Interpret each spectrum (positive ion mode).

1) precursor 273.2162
[66.0046]=50
[69.0706]=78 <C5H9+>
[70.0658]=62 <C4H8N+>
[86.0967]=1000 <C5H12N+>
[90.0219]=63
[113.9307]=60
[123.0254]=61
[144.1384]=78 <C8H18NO+>
[147.1068]=68
[160.1328]=611 <C8H18NO2+>
[171.1022]=72 <C9H15O3+>
[214.9165]=70
[217.9243]=60
[260.9486]=77
What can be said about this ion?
Likely formula C14H28N2O3 ([M+H]+, ion C14H29N2O3+). Class: Carboxylic acids and derivatives. Eluted at 455 s.

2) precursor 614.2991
[85.0287]=150 <C4H5O2+>
[86.0967]=55
[121.0645]=326 <C8H9O+>
[139.0755]=69 <C8H11O2+>
[147.1169]=55 <C11H15+>
[148.8080]=59
[157.0867]=64 <C8H13O3+>
[161.1327]=53 <C12H17+>
[167.0698]=72 <C9H11O3+>
[175.1120]=72 <C12H15O+>
[193.1214]=95 <C12H17O2+>
[199.1117]=71 <C14H15O+>
[207.1378]=194 <C13H19O2+>
[211.1330]=215 <C12H19O3+>
[217.1214]=1000 <C14H17O2+>
[218.1265]=68
[229.1419]=64
[235.1098]=79
[235.1319]=943 <C14H19O3+>
[236.1363]=79
[253.1428]=523 <C14H21O4+>
[455.7328]=53
Annotation?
Likely formula C26H44O15 ([M+NH4]+, ion C26H48NO15+). Class: Fatty Acyls. Eluted at 455 s.

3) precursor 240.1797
[58.0657]=593
[59.0498]=1000 <C3H7O+>
[89.0597]=141 <C4H9O2+>
[99.0444]=182 <C5H7O2+>
[101.0596]=200 <C5H9O2+>
[102.9889]=114
[103.0757]=919 <C5H11O2+>
[105.0335]=971
[106.0367]=180
[107.0855]=98 <C8H11+>
[109.1015]=171 <C8H13+>
[123.1169]=164 <C9H15+>
[125.0960]=103 <C8H13O+>
[149.0232]=611
[163.0755]=695
[195.1231]=114 <C8H19O5+ loss of C2H7N>
Identity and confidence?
Composition C10H26NO5+; not identified further. Class: Organooxygen compounds. Eluted at 458 s.

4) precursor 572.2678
[131.0487]=39
[137.0595]=32
[151.0749]=48 <C9H11O2+>
[161.0591]=57 <C10H9O2+>
[163.0748]=242 <C10H11O2+>
[167.0697]=1000 <C9H11O3+>
[168.0730]=52
[177.0905]=42 <C11H13O2+>
[179.0696]=50 <C10H11O3+>
[181.0492]=49 <C9H9O4+>
[181.0852]=106 <C10H13O3+>
[187.0744]=31
[193.0854]=365 <C11H13O3+>
[201.0900]=29
[219.1011]=34
[233.1165]=68 <C14H17O3+>
[237.1114]=45 <C13H17O4+>
[249.1113]=256 <C14H17O4+>
[250.1147]=253
[251.1168]=38
[323.1255]=39
[355.1519]=63
Identity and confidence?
Likely formula C27H38O12 ([M+NH4]+, ion C27H42NO12+). Eluted at 462 s.
Candidates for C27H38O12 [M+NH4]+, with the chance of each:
  0.44 Ssioriside, COc1cc(CC(CO)C(COC2OCC(O)C(O)C2O)Cc2cc(OC)c(O)c(OC)c2)cc(OC)c1O
  0.56 something else

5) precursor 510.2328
[72.9160]=48
[79.0235]=39
[90.0323]=55
[113.9310]=50
[121.8896]=43
[181.0495]=79 <C9H9O4+>
[211.0754]=247 <C14H11O2+>
[218.7954]=55
[219.0999]=69
[225.0901]=64 <C15H13O2+>
[235.0751]=78 <C16H11O2+>
[237.0905]=386 <C16H13O2+>
[238.0950]=49
[249.0897]=72 <C17H13O2+>
[253.0857]=396 <C16H13O3+>
[253.1224]=108 <C17H17O2+>
[259.1116]=107 <C19H15O+>
[277.1219]=1000 <C19H17O2+>
[278.1248]=64
[295.1314]=625
[416.2550]=56
[464.0851]=52
What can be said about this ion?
Likely formula C25H32O10 ([M+NH4]+, ion C25H36NO10+). Eluted at 463 s.

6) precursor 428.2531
[69.0706]=21
[194.0971]=22
[196.1116]=72 <C14H14N+>
[214.1219]=873 <C14H16NO+>
[215.1264]=71
[228.1387]=26
[232.1326]=1000 <C14H18NO2+>
[233.1359]=115
[246.1488]=27
[264.1735]=32
[282.1229]=25
[282.1851]=125 <C19H24NO+>
[297.1581]=113 <C18H21N2O2+>
[300.1946]=668 <C19H26NO2+>
[301.1987]=81
[324.1686]=21
[336.1676]=134
[337.1719]=23
[342.1776]=22
[354.1801]=94 <C20H24N3O3+ loss of C4H10O>
[372.1903]=478 <C20H26N3O4+ loss of C4H8>
[373.1932]=79
Annotation?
Likely formula C24H33N3O4 ([M+H]+, ion C24H34N3O4+). Class: Carboxylic acids and derivatives. Eluted at 479 s.
Candidates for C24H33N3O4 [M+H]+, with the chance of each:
  0.08 C=CC(C)(C)c1[nH]c2c(CC(O)C(C)(C)O)cccc2c1CC1NC(=O)C(C)NC1=O
  0.05 Rubrumazine C, C=CC(C)(C)c1[nH]c2ccc(CC(O)C(C)(C)O)cc2c1CC1NC(=O)C(C)NC1=O
  0.87 something else

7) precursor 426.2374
[69.0704]=59 <C5H9+>
[194.0960]=1000 <C14H12N+>
[195.1020]=196
[208.1121]=43 <C15H14N+>
[212.1064]=773 <C14H14NO+>
[213.1093]=71
[220.1120]=42 <C16H14N+>
[225.1141]=35
[226.1220]=62 <C15H16NO+>
[262.1582]=282 <C19H20N+>
[263.1651]=122 <C16H23O3+>
[280.1688]=675 <C19H22NO+>
[281.1718]=107
[298.1785]=99 <C19H24NO2+>
[322.1535]=583 <C19H20N3O2+>
[323.1568]=93
[334.1533]=286
[335.1561]=51
[352.1637]=177 <C20H22N3O3+ loss of C4H10O>
[353.1687]=38
[370.1758]=98 <C20H24N3O4+ loss of C4H8>
[390.2163]=85 <C24H28N3O2+ loss of 2 H2O>
What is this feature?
Likely formula C24H31N3O4 ([M+H]+, ion C24H32N3O4+). Class: Carboxylic acids and derivatives. Eluted at 480 s.

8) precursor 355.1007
[69.0704]=49 <C5H9+>
[71.0497]=65 <C4H7O+>
[113.0597]=222 <C6H9O2+>
[131.0700]=76 <C6H11O3+>
[137.0230]=84 <C7H5O3+>
[179.0334]=49 <C9H7O4+>
[189.0178]=245
[190.0214]=22
[207.0283]=1000 <C10H7O5+>
[208.0317]=81
What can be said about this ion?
Likely formula C16H18O9 ([M+H]+, ion C16H19O9+). Eluted at 481 s.

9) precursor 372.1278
[69.0704]=38
[71.0497]=50 <C4H7O+>
[113.0597]=233 <C6H9O2+>
[131.0700]=123 <C6H11O3+>
[137.0229]=31
[179.0333]=25
[189.0176]=100
[207.0282]=1000 <C10H7O5+>
[208.0315]=82
[225.0386]=27
What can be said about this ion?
Likely formula C16H18O9 ([M+NH4]+, ion C16H22NO9+). Eluted at 483 s.

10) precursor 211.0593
[59.0499]=207 <C3H7O+>
[81.0703]=229 <C6H9+>
[89.0599]=255
[91.0546]=459 <C7H7+>
[93.0701]=871 <C7H9+>
[95.0497]=134 <C6H7O+>
[95.0858]=221 <C7H11+>
[105.0336]=540 <C7H5O+>
[105.0699]=102 <C8H9+>
[107.0859]=323
[109.0650]=108 <C7H9O+>
[109.1014]=140
[119.0488]=286 <C8H7O+ loss of C2H4O4>
[121.0651]=129 <C8H9O+ loss of C2H2O4>
[133.1014]=111
[135.1165]=108
[137.0596]=341 <C8H9O2+ loss of C2H2O3>
[147.0437]=133 <C9H7O2+ loss of CH2O2 + H2O>
[149.0593]=1000 <C9H9O2+ loss of CH2O3>
[151.0016]=102
[165.0542]=930 <C9H9O3+ loss of CH2O2>
[175.1481]=266
What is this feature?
Likely formula C10H10O5 ([M+H]+, ion C10H11O5+). Eluted at 484 s.

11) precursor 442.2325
[59.9901]=67
[64.0397]=53 <CH6NO2+>
[69.0704]=59 <C5H9+>
[72.9158]=72
[198.0918]=159 <C13H12NO+>
[207.0284]=92 <C10H7O5+>
[210.0922]=353 <C14H12NO+>
[227.0898]=89
[228.1010]=552 <C14H14NO2+>
[246.1119]=1000 <C14H16NO3+>
[258.9706]=79
[278.1543]=317 <C19H20NO+>
[296.1627]=120 <C19H22NO2+>
[299.9813]=90
[314.1727]=875 <C14H24N3O5+>
[322.1538]=153 <C19H20N3O2+>
[326.1496]=97 <C18H20N3O3+>
[338.1485]=144 <C19H20N3O3+>
[350.1496]=316 <C22H22O4+•>
[356.1593]=725 <C19H22N3O4+ loss of C5H10O>
[368.1602]=354 <C20H22N3O4+ loss of C4H10O>
[386.1706]=525 <C20H24N3O5+ loss of C4H8>
Which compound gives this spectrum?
Likely formula C24H31N3O5 ([M+H]+, ion C24H32N3O5+). Eluted at 484 s.
Candidates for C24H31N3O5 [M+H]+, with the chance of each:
  0.13 C=CC(C)(C)c1[nH]c2c3c(ccc2c1CC1NC(=O)C(C)NC1=O)OC(C)(C)C(O)C3O (in silico)
  0.87 something else

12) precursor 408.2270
[182.0961]=136 <C13H12N+>
[193.0972]=231 <C10H13N2O2+>
[194.0973]=118 <C14H12N+>
[196.1113]=746 <C14H14N+>
[224.1430]=129 <C16H18N+>
[236.1070]=89 <C16H14NO+>
[248.1429]=125 <C18H18N+>
[248.9831]=96
[249.1398]=258 <C17H17N2+>
[250.1591]=721 <C18H20N+>
[257.0440]=115
[262.1584]=1000 <C19H20N+>
[263.1655]=306 <C16H23O3+>
[274.1588]=112 <C20H20N+>
[280.1707]=391 <C19H22NO+>
[281.1762]=105
[291.1851]=348 <C20H23N2+>
[302.1526]=644 <C21H20NO+>
[321.1471]=251
[322.1535]=341 <C19H20N3O2+ loss of C5H10O>
[334.1521]=102
[390.2183]=373 <C24H28N3O2+ loss of H2O>
What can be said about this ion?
Likely formula C24H29N3O3 ([M+H]+, ion C24H30N3O3+). Eluted at 485 s.

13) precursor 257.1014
[69.0704]=77 <C5H9+>
[91.0547]=125 <C7H7+>
[93.0702]=341 <C7H9+>
[95.0497]=62 <C6H7O+>
[95.0857]=87 <C7H11+>
[105.0335]=114 <C7H5O+>
[119.0489]=109 <C8H7O+>
[121.0647]=138 <C8H9O+>
[127.1607]=56
[137.0593]=111 <C8H9O2+>
[147.0444]=70 <C9H7O2+>
[163.0750]=219 <C10H11O2+ loss of C2H6O4>
[165.0543]=1000 <C9H9O3+ loss of C3H8O3>
[192.9811]=90
[193.0497]=241 <C10H9O4+ loss of C2H8O2>
[241.1388]=57
Best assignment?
Likely formula C12H16O6 ([M+H]+, ion C12H17O6+). Eluted at 486 s.

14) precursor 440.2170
[108.8694]=29
[196.0749]=29
[207.0301]=34
[226.0855]=1000 <C14H12NO2+>
[226.1074]=49 <C11H16NO4+>
[227.0891]=41
[240.1010]=55 <C15H14NO2+>
[244.0954]=265 <C14H14NO3+>
[248.9980]=31
[294.1493]=176 <C19H20NO2+>
[312.1584]=137 <C19H22NO3+>
[313.1614]=41
[336.1341]=47 <C19H18N3O3+>
[348.1324]=43
[366.1432]=52 <C20H20N3O4+ loss of C4H10O>
[384.1550]=102 <C20H22N3O5+ loss of C4H8>
Annotation?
Composition C24H30N3O5+; not identified further. Eluted at 486 s.

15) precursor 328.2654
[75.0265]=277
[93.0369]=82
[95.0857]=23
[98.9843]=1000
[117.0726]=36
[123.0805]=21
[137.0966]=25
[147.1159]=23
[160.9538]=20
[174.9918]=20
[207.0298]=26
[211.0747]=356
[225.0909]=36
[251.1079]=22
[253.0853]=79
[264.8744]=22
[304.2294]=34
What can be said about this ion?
Unknown. Eluted at 489 s.

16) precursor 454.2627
[69.0340]=39
[81.0340]=47 <C5H5O+>
[85.0289]=813 <C4H5O2+>
[97.0288]=149 <C5H5O2+>
[99.0442]=233 <C5H7O2+>
[103.0392]=767 <C4H7O3+>
[109.0288]=130 <C6H5O2+>
[127.0389]=1000 <C6H7O3+>
[128.0423]=38
[145.0492]=311 <C6H9O4+>
[156.1574]=20
[163.0607]=70 <C6H11O5+>
[187.0597]=50 <C8H11O5+>
[193.0363]=25
[212.9488]=25
[390.1224]=24
Which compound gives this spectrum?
Likely formula C20H36O10 ([M+NH4]+, ion C20H40NO10+). Class: Saccharolipids. Eluted at 491 s.
Candidates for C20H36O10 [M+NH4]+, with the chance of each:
  0.16 CCCCCC(CC)OC1OC(COC(=O)CC(C)(O)CC(=O)O)C(O)C(O)C1O
  0.03 CCCCCCCCOC1OC(COC(=O)CC(C)(O)CC(=O)O)C(O)C(O)C1O (in silico)
  0.81 something else

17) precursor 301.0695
[191.0701]=108
[215.0697]=30
[233.0802]=1000
[234.0836]=80
[245.1165]=72
[259.0589]=54 <C14H11O5+ loss of C2H2O>
[301.0699]=786 <C16H13O6+ (precursor)>
Annotation?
Composition C16H13O6+; not identified further. Eluted at 492 s.

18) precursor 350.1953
[72.9173]=24
[79.0547]=20
[97.0654]=22
[125.9712]=23
[171.1403]=26
[185.0608]=43 <C12H9O2+>
[187.0963]=46 <C9H15O4+>
[189.9027]=23
[197.0586]=30
[201.0912]=34
[227.1073]=25
[239.1058]=377 <C16H15O2+>
[243.1005]=283
[255.1024]=33
[255.1387]=42 <C17H19O2+ loss of C2H9NO3>
[257.1158]=209 <C16H17O3+ loss of C3H11NO2>
[286.2677]=25
[297.1473]=204 <C19H21O3+ loss of 2 H2O + NH3>
[315.1580]=1000 <C19H23O4+ loss of H2O + NH3>
[316.1604]=144
Best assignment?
Likely formula C19H24O5 ([M+NH4]+, ion C19H28NO5+). Eluted at 495 s.

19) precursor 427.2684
[69.0703]=27
[196.1115]=1000 <C14H14N+>
[197.1149]=117
[198.1273]=28
[210.1271]=55 <C15H16N+>
[264.1738]=385 <C19H22N+>
[265.1768]=65
[282.1837]=58
[324.1692]=43 <C19H22N3O2+>
[336.1689]=233
[337.1712]=41
[354.1786]=72
Annotation?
Composition C24H35N4O3+; not identified further. Another ion of the same compound would help confirm this. Eluted at 497 s.

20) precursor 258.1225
[58.0657]=150 <C3H8N+>
[58.0685]=35
[72.9152]=32
[130.0650]=1000 <C9H8N+>
[240.1969]=37
Annotation?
Likely formula C14H15N3O2 ([M+H]+, ion C14H16N3O2+). Class: Carboxylic acids and derivatives. Eluted at 499 s.
Candidates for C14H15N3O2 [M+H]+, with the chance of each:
  0.28 Indolemycin, CN=C1N=C(O)C(C(C)c2c[nH]c3ccccc23)O1
  0.72 something else

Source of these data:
The study covers: Bacteria, Fungi
MS platform: Q Exactive Plus
Preparation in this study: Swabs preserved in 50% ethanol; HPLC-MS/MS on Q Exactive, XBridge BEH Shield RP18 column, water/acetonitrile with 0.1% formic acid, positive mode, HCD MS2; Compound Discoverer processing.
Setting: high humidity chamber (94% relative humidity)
Material: building material coupon swab
Project: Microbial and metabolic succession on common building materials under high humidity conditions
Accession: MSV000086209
